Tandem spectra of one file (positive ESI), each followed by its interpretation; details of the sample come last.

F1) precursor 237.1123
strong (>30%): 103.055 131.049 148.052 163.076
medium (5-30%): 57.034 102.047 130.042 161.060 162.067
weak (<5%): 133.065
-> The ion is C13H17O4+. CE 27.5.
Fragment ions: m/z 163.076 C10H11O2+; m/z 161.060 C10H9O2+; m/z 148.052 C9H8O2+•; m/z 133.065 C9H9O+; m/z 131.049 C9H7O+; m/z 130.042 C9H6O+•; m/z 103.055 C8H7+; m/z 57.034 C3H5O+

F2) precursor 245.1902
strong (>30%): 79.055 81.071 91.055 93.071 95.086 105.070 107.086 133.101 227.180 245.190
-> The ion is C17H25O+. CE 27.5.
Fragment ions: m/z 245.190 C17H25O+ precursor; m/z 227.180 C17H23+; m/z 133.101 C10H13+; m/z 107.086 C8H11+; m/z 105.070 C8H9+; m/z 95.086 C7H11+; m/z 93.071 C7H9+; m/z 91.055 C7H7+; m/z 81.071 C6H9+; m/z 79.055 C6H7+
Possible structures for C17H26O2 [M+H-H2O]+ (probability): CC1C(=O)CCC2(C)C3=CCCC(O)C3(C)CCC12 12%; none of these 88%

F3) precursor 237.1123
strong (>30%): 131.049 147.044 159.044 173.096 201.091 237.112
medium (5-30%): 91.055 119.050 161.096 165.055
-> C13H17O4+; most likely C13H16O4 as [M+H]+. No structure assigned. CE 27.5.
Fragment ions: m/z 237.112 C13H17O4+ precursor; m/z 201.091 C13H13O2+; m/z 173.096 C12H13O+; m/z 165.055 C9H9O3+; m/z 161.096 C11H13O+; m/z 159.044 C10H7O2+; m/z 147.044 C9H7O2+; m/z 131.049 C9H7O+; m/z 119.050 C8H7O+; m/z 91.055 C7H7+

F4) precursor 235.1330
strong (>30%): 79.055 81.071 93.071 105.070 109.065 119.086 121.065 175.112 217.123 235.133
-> The ion is C14H19O3+. CE 27.5.
Fragment ions: m/z 235.133 C14H19O3+ precursor; m/z 217.123 C14H17O2+; m/z 175.112 C12H15O+; m/z 121.065 C8H9O+; m/z 119.086 C9H11+; m/z 109.065 C7H9O+; m/z 105.070 C8H9+; m/z 93.071 C7H9+; m/z 81.071 C6H9+; m/z 79.055 C6H7+

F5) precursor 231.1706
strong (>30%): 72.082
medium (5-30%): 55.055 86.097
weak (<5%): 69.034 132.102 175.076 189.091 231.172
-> C11H23N2O3+; most likely C11H22N2O3 as [M+H]+. No structure assigned. Likely class: Carboxylic acids and derivatives. CE 27.5.
Fragment ions: m/z 231.172 C11H23N2O3+ precursor; m/z 86.097 C5H12N+; m/z 72.082 C4H10N+; m/z 55.055 C4H7+
Possible structures for C11H22N2O3 [M+H]+ (probability): Valylleucine, CC(C)CC(NC(=O)C(N)C(C)C)C(=O)O 8%; ValylIsoleucine, CCC(C)C(NC(=O)C(N)C(C)C)C(=O)O 5%; none of these 87%

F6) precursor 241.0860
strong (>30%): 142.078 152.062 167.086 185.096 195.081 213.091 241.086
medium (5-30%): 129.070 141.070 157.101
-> The ion is C15H13O3+. CE 27.5.
Fragment ions: m/z 241.086 C15H13O3+ precursor; m/z 213.091 C14H13O2+; m/z 195.081 C14H11O+; m/z 185.096 C13H13O+; m/z 167.086 C13H11+; m/z 157.101 C12H13+; m/z 152.062 C12H8+•; m/z 142.078 C11H10+•; m/z 141.070 C11H9+; m/z 129.070 C10H9+

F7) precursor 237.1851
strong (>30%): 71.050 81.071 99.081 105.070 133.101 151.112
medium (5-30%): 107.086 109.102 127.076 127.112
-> The ion is C15H25O2+. CE 27.5.
Fragment ions: m/z 151.112 C10H15O+; m/z 133.101 C10H13+; m/z 127.112 C8H15O+; m/z 127.076 C7H11O2+; m/z 109.102 C8H13+; m/z 107.086 C8H11+; m/z 105.070 C8H9+; m/z 99.081 C6H11O+; m/z 81.071 C6H9+; m/z 71.050 C4H7O+

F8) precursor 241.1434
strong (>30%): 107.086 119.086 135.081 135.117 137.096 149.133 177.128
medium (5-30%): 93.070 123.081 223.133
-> C13H21O4+; most likely C13H20O4 as [M+H]+. No structure assigned. CE 27.5.
Fragment ions: m/z 223.133 C13H19O3+; m/z 177.128 C12H17O+; m/z 149.133 C11H17+; m/z 137.096 C9H13O+; m/z 135.117 C10H15+; m/z 135.081 C9H11O+; m/z 123.081 C8H11O+; m/z 119.086 C9H11+; m/z 107.086 C8H11+; m/z 93.070 C7H9+

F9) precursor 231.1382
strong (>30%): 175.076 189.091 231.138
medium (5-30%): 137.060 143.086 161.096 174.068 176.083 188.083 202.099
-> The ion is C15H19O2+. CE 27.5.
Fragment ions: m/z 231.138 C15H19O2+ precursor; m/z 189.091 C12H13O2+; m/z 188.083 C12H12O2+•; m/z 176.083 C11H12O2+•; m/z 175.076 C11H11O2+; m/z 174.068 C11H10O2+•; m/z 161.096 C11H13O+; m/z 143.086 C11H11+; m/z 137.060 C8H9O2+

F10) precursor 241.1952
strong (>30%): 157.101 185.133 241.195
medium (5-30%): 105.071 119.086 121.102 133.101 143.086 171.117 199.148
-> The ion is C18H25+. CE 27.5.
Fragment ions: m/z 241.195 C18H25+ precursor; m/z 199.148 C15H19+; m/z 185.133 C14H17+; m/z 171.117 C13H15+; m/z 157.101 C12H13+; m/z 143.086 C11H11+; m/z 133.101 C10H13+; m/z 121.102 C9H13+; m/z 119.086 C9H11+; m/z 105.071 C8H9+

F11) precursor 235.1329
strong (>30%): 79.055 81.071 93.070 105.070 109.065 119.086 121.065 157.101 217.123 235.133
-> The ion is C14H19O3+. CE 27.5.
Fragment ions: m/z 235.133 C14H19O3+ precursor; m/z 217.123 C14H17O2+; m/z 157.101 C12H13+; m/z 121.065 C8H9O+; m/z 119.086 C9H11+; m/z 109.065 C7H9O+; m/z 105.070 C8H9+; m/z 93.070 C7H9+; m/z 81.071 C6H9+; m/z 79.055 C6H7+

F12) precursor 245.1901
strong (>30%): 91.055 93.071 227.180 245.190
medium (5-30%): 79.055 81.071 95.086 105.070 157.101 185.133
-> The ion is C17H25O+. CE 27.5.
Fragment ions: m/z 245.190 C17H25O+ precursor; m/z 227.180 C17H23+; m/z 185.133 C14H17+; m/z 157.101 C12H13+; m/z 105.070 C8H9+; m/z 95.086 C7H11+; m/z 93.071 C7H9+; m/z 91.055 C7H7+; m/z 81.071 C6H9+; m/z 79.055 C6H7+

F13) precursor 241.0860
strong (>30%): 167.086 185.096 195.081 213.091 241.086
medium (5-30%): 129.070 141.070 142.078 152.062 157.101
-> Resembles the [M+H-H2O]+ spectrum of Psilostachyin B (C=C1C(=O)OC2C1CCC(C)=C1CCC(=O)OC12C, m/z 245.1172); the precursor differs by -H4. 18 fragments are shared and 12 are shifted. Ion formula C15H13O3+. The link is tentative. CE 27.5.
Fragment ions: m/z 241.086 C15H13O3+ precursor; m/z 213.091 C14H13O2+; m/z 195.081 C14H11O+; m/z 185.096 C13H13O+; m/z 167.086 C13H11+; m/z 157.101 C12H13+; m/z 152.062 C12H8+•; m/z 142.078 C11H10+•; m/z 141.070 C11H9+; m/z 129.070 C10H9+

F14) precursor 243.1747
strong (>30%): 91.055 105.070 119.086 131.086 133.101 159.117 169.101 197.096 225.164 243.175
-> The ion is C17H23O+. CE 27.5.
Fragment ions: m/z 243.175 C17H23O+ precursor; m/z 225.164 C17H21+; m/z 169.101 C13H13+; m/z 159.117 C12H15+; m/z 133.101 C10H13+; m/z 131.086 C10H11+; m/z 119.086 C9H11+; m/z 105.070 C8H9+; m/z 91.055 C7H7+

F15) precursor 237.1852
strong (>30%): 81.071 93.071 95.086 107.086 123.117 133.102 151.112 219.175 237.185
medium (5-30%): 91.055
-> The ion is C15H25O2+. CE 27.5.
Fragment ions: m/z 237.185 C15H25O2+ precursor; m/z 219.175 C15H23O+; m/z 151.112 C10H15O+; m/z 133.102 C10H13+; m/z 123.117 C9H15+; m/z 107.086 C8H11+; m/z 95.086 C7H11+; m/z 93.071 C7H9+; m/z 91.055 C7H7+; m/z 81.071 C6H9+

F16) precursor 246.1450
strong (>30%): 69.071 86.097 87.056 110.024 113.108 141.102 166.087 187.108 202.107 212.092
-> C10H20N3O4+; most likely C10H19N3O4 as [M+H]+. No structure assigned. Likely class: Carboxylic acids and derivatives. CE 27.5.
Fragment ions: m/z 202.107 C9H16NO4+; m/z 187.108 C8H15N2O3+; m/z 166.087 C9H12NO2+; m/z 141.102 C7H13N2O+; m/z 113.108 C6H13N2+; m/z 110.024 C5H4NO2+; m/z 87.056 C3H7N2O+; m/z 86.097 C5H12N+; m/z 69.071 C5H9+
Possible structures for C10H19N3O4 [M+H]+ (probability): Asparaginyl-Isoleucine, CCC(C)C(NC(=O)C(N)CC(N)=O)C(=O)O 18%; Asn-Leu, CC(C)CC(NC(=O)C(N)CC(N)=O)C(=O)O 4%; none of these 78%

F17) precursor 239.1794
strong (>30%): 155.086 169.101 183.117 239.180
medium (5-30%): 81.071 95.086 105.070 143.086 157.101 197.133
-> The ion is C18H23+. CE 27.5.
Fragment ions: m/z 239.180 C18H23+ precursor; m/z 197.133 C15H17+; m/z 183.117 C14H15+; m/z 169.101 C13H13+; m/z 157.101 C12H13+; m/z 155.086 C12H11+; m/z 143.086 C11H11+; m/z 105.070 C8H9+; m/z 95.086 C7H11+; m/z 81.071 C6H9+

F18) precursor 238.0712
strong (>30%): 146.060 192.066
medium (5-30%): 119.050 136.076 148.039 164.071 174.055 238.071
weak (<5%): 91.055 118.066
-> C11H12NO5+; most likely C11H11NO5 as [M+H]+. No structure assigned. CE 27.5.
Fragment ions: m/z 238.071 C11H12NO5+ precursor; m/z 192.066 C10H10NO3+; m/z 174.055 C10H8NO2+; m/z 164.071 C9H10NO2+; m/z 148.039 C8H6NO2+; m/z 146.060 C9H8NO+; m/z 136.076 C8H10NO+; m/z 119.050 C8H7O+

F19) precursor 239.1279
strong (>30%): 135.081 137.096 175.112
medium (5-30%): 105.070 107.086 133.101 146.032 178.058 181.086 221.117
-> C13H19O4+; most likely C13H18O4 as [M+H]+. No structure assigned. CE 27.5.
Fragment ions: m/z 221.117 C13H17O3+; m/z 181.086 C10H13O3+; m/z 175.112 C12H15O+; m/z 137.096 C9H13O+; m/z 135.081 C9H11O+; m/z 133.101 C10H13+; m/z 107.086 C8H11+; m/z 105.070 C8H9+

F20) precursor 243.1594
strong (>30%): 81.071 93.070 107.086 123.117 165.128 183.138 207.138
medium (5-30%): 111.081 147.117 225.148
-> C13H23O4+; most likely C13H22O4 as [M+H]+. No structure assigned. CE 27.5.
Fragment ions: m/z 225.148 C13H21O3+; m/z 207.138 C13H19O2+; m/z 183.138 C11H19O2+; m/z 165.128 C11H17O+; m/z 147.117 C11H15+; m/z 123.117 C9H15+; m/z 111.081 C7H11O+; m/z 107.086 C8H11+; m/z 93.070 C7H9+; m/z 81.071 C6H9+

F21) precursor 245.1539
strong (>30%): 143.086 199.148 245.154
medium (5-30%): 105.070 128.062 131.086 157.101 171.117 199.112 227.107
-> The ion is C16H21O2+. CE 27.5.
Fragment ions: m/z 245.154 C16H21O2+ precursor; m/z 199.148 C15H19+; m/z 199.112 C14H15O+; m/z 171.117 C13H15+; m/z 157.101 C12H13+; m/z 143.086 C11H11+; m/z 131.086 C10H11+; m/z 128.062 C10H8+•; m/z 105.070 C8H9+

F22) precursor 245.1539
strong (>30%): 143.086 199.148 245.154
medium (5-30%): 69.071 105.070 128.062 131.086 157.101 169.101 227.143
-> The ion is C16H21O2+. CE 27.5.
Fragment ions: m/z 245.154 C16H21O2+ precursor; m/z 227.143 C16H19O+; m/z 199.148 C15H19+; m/z 169.101 C13H13+; m/z 157.101 C12H13+; m/z 143.086 C11H11+; m/z 131.086 C10H11+; m/z 128.062 C10H8+•; m/z 105.070 C8H9+; m/z 69.071 C5H9+

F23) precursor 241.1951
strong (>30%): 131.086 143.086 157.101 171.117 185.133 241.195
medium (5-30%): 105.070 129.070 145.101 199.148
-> The ion is C18H25+. CE 27.5.
Fragment ions: m/z 241.195 C18H25+ precursor; m/z 199.148 C15H19+; m/z 185.133 C14H17+; m/z 171.117 C13H15+; m/z 157.101 C12H13+; m/z 145.101 C11H13+; m/z 143.086 C11H11+; m/z 131.086 C10H11+; m/z 129.070 C10H9+; m/z 105.070 C8H9+

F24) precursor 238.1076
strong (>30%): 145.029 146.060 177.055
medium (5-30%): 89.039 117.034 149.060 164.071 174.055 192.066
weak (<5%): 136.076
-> The ion is C12H16NO4+. CE 27.5.
Fragment ions: m/z 192.066 C10H10NO3+; m/z 177.055 C10H9O3+; m/z 174.055 C10H8NO2+; m/z 164.071 C9H10NO2+; m/z 149.060 C9H9O2+; m/z 146.060 C9H8NO+; m/z 145.029 C9H5O2+; m/z 136.076 C8H10NO+; m/z 117.034 C8H5O+; m/z 89.039 C7H5+

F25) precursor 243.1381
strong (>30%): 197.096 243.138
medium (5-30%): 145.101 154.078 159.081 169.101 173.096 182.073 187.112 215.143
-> The ion is C16H19O2+. CE 27.5.
Fragment ions: m/z 243.138 C16H19O2+ precursor; m/z 215.143 C15H19O+; m/z 197.096 C14H13O+; m/z 187.112 C13H15O+; m/z 182.073 C13H10O+•; m/z 173.096 C12H13O+; m/z 169.101 C13H13+; m/z 159.081 C11H11O+; m/z 154.078 C12H10+•; m/z 145.101 C11H13+

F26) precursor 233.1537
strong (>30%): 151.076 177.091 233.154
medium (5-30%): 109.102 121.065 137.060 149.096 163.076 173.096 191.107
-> The ion is C15H21O2+. CE 27.5.
Fragment ions: m/z 233.154 C15H21O2+ precursor; m/z 191.107 C12H15O2+; m/z 177.091 C11H13O2+; m/z 173.096 C12H13O+; m/z 163.076 C10H11O2+; m/z 151.076 C9H11O2+; m/z 149.096 C10H13O+; m/z 137.060 C8H9O2+; m/z 121.065 C8H9O+; m/z 109.102 C8H13+

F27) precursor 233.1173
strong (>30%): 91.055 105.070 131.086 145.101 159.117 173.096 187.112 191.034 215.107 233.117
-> The ion is C14H17O3+. CE 27.5.
Fragment ions: m/z 233.117 C14H17O3+ precursor; m/z 215.107 C14H15O2+; m/z 187.112 C13H15O+; m/z 173.096 C12H13O+; m/z 159.117 C12H15+; m/z 145.101 C11H13+; m/z 131.086 C10H11+; m/z 105.070 C8H9+; m/z 91.055 C7H7+

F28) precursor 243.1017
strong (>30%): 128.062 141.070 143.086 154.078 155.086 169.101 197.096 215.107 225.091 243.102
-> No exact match. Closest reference: Psilostachyin B, C=C1C(=O)OC2C1CCC(C)=C1CCC(=O)OC12C ([M+H-H2O]+ 245.1172), shifted by -2.0157 (-H2). (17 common, 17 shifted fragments) That gives C15H15O3+. The scaffold is a hypothesis. CE 27.5.
Fragment ions: m/z 243.102 C15H15O3+ precursor; m/z 225.091 C15H13O2+; m/z 215.107 C14H15O2+; m/z 197.096 C14H13O+; m/z 169.101 C13H13+; m/z 155.086 C12H11+; m/z 154.078 C12H10+•; m/z 143.086 C11H11+; m/z 141.070 C11H9+; m/z 128.062 C10H8+•

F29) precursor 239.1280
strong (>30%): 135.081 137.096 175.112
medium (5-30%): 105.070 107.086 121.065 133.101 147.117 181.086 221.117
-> C13H19O4+; most likely C13H18O4 as [M+H]+. No structure assigned. CE 27.5.
Fragment ions: m/z 221.117 C13H17O3+; m/z 181.086 C10H13O3+; m/z 175.112 C12H15O+; m/z 147.117 C11H15+; m/z 137.096 C9H13O+; m/z 135.081 C9H11O+; m/z 133.101 C10H13+; m/z 121.065 C8H9O+; m/z 107.086 C8H11+; m/z 105.070 C8H9+

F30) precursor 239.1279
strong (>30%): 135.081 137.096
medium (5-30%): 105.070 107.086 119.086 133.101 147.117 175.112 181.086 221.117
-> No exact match. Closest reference: artemisinin, CC1CCC2C(C)C(=O)OC3OC4(C)CCC1C32OO4 ([M+H-H2O]+ 265.1434), shifted by -26.0157 (-C2H2). 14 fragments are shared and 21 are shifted. Ion formula C13H19O4+. Treat the relationship as a lead only. CE 27.5.
Fragment ions: m/z 221.117 C13H17O3+; m/z 181.086 C10H13O3+; m/z 175.112 C12H15O+; m/z 147.117 C11H15+; m/z 137.096 C9H13O+; m/z 135.081 C9H11O+; m/z 133.101 C10H13+; m/z 119.086 C9H11+; m/z 107.086 C8H11+; m/z 105.070 C8H9+

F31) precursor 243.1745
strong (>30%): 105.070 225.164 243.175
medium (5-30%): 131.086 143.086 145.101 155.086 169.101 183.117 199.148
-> The ion is C17H23O+. CE 27.5.
Fragment ions: m/z 243.175 C17H23O+ precursor; m/z 225.164 C17H21+; m/z 199.148 C15H19+; m/z 183.117 C14H15+; m/z 169.101 C13H13+; m/z 155.086 C12H11+; m/z 145.101 C11H13+; m/z 143.086 C11H11+; m/z 131.086 C10H11+; m/z 105.070 C8H9+

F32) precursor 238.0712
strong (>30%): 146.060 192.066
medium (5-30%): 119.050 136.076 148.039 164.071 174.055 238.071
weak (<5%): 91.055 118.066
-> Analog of Caffeic acid (O=C(O)C=Cc1ccc(O)c(O)c1); mass difference +57.0215, +C2H3NO. 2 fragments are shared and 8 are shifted. Ion C11H12NO5+, neutral C11H11NO5. Treat the relationship as a lead only. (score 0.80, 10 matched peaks). CE 27.5.
Fragment ions: m/z 238.071 C11H12NO5+ precursor; m/z 192.066 C10H10NO3+; m/z 174.055 C10H8NO2+; m/z 164.071 C9H10NO2+; m/z 146.060 C9H8NO+; m/z 136.076 C8H10NO+; m/z 91.055 C7H7+

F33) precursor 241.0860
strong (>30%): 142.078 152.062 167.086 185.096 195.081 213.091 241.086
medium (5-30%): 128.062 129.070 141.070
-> The ion is C15H13O3+. CE 27.5.
Fragment ions: m/z 241.086 C15H13O3+ precursor; m/z 213.091 C14H13O2+; m/z 195.081 C14H11O+; m/z 185.096 C13H13O+; m/z 167.086 C13H11+; m/z 152.062 C12H8+•; m/z 142.078 C11H10+•; m/z 141.070 C11H9+; m/z 129.070 C10H9+; m/z 128.062 C10H8+•

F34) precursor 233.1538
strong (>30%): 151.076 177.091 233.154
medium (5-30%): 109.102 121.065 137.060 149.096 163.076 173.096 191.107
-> The ion is C15H21O2+. CE 27.5.
Fragment ions: m/z 233.154 C15H21O2+ precursor; m/z 191.107 C12H15O2+; m/z 177.091 C11H13O2+; m/z 173.096 C12H13O+; m/z 163.076 C10H11O2+; m/z 151.076 C9H11O2+; m/z 149.096 C10H13O+; m/z 137.060 C8H9O2+; m/z 121.065 C8H9O+; m/z 109.102 C8H13+

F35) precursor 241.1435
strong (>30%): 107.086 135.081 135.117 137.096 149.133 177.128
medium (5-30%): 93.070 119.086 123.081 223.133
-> C13H21O4+; most likely C13H20O4 as [M+H]+. No structure assigned. CE 27.5.
Fragment ions: m/z 223.133 C13H19O3+; m/z 177.128 C12H17O+; m/z 149.133 C11H17+; m/z 137.096 C9H13O+; m/z 135.117 C10H15+; m/z 135.081 C9H11O+; m/z 123.081 C8H11O+; m/z 119.086 C9H11+; m/z 107.086 C8H11+; m/z 93.070 C7H9+

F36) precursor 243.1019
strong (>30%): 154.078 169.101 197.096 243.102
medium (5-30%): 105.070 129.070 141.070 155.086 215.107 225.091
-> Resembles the [M+H-H2O]+ spectrum of Psilostachyin B (C=C1C(=O)OC2C1CCC(C)=C1CCC(=O)OC12C, m/z 245.1172); the precursor differs by -H2. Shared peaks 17, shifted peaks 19. That gives C15H15O3+. Treat the relationship as a lead only. CE 27.5.
Fragment ions: m/z 243.102 C15H15O3+ precursor; m/z 225.091 C15H13O2+; m/z 215.107 C14H15O2+; m/z 197.096 C14H13O+; m/z 169.101 C13H13+; m/z 155.086 C12H11+; m/z 154.078 C12H10+•; m/z 141.070 C11H9+; m/z 129.070 C10H9+; m/z 105.070 C8H9+

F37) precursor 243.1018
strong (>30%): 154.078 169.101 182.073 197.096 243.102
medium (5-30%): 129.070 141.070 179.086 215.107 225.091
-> The ion is C15H15O3+. CE 27.5.
Fragment ions: m/z 243.102 C15H15O3+ precursor; m/z 225.091 C15H13O2+; m/z 215.107 C14H15O2+; m/z 197.096 C14H13O+; m/z 182.073 C13H10O+•; m/z 179.086 C14H11+; m/z 169.101 C13H13+; m/z 154.078 C12H10+•; m/z 141.070 C11H9+; m/z 129.070 C10H9+

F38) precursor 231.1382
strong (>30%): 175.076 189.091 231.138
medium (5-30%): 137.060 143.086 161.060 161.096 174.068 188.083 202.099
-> The ion is C15H19O2+. CE 27.5.
Fragment ions: m/z 231.138 C15H19O2+ precursor; m/z 202.099 C13H14O2+•; m/z 189.091 C12H13O2+; m/z 188.083 C12H12O2+•; m/z 175.076 C11H11O2+; m/z 174.068 C11H10O2+•; m/z 161.096 C11H13O+; m/z 161.060 C10H9O2+; m/z 143.086 C11H11+; m/z 137.060 C8H9O2+

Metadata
Species named by the depositors: Helianthus annuus
Mass spectrometer: Q Exactive
Title: Reference metabolome of Helianthus annuus, several tissues, redundant spectra removed
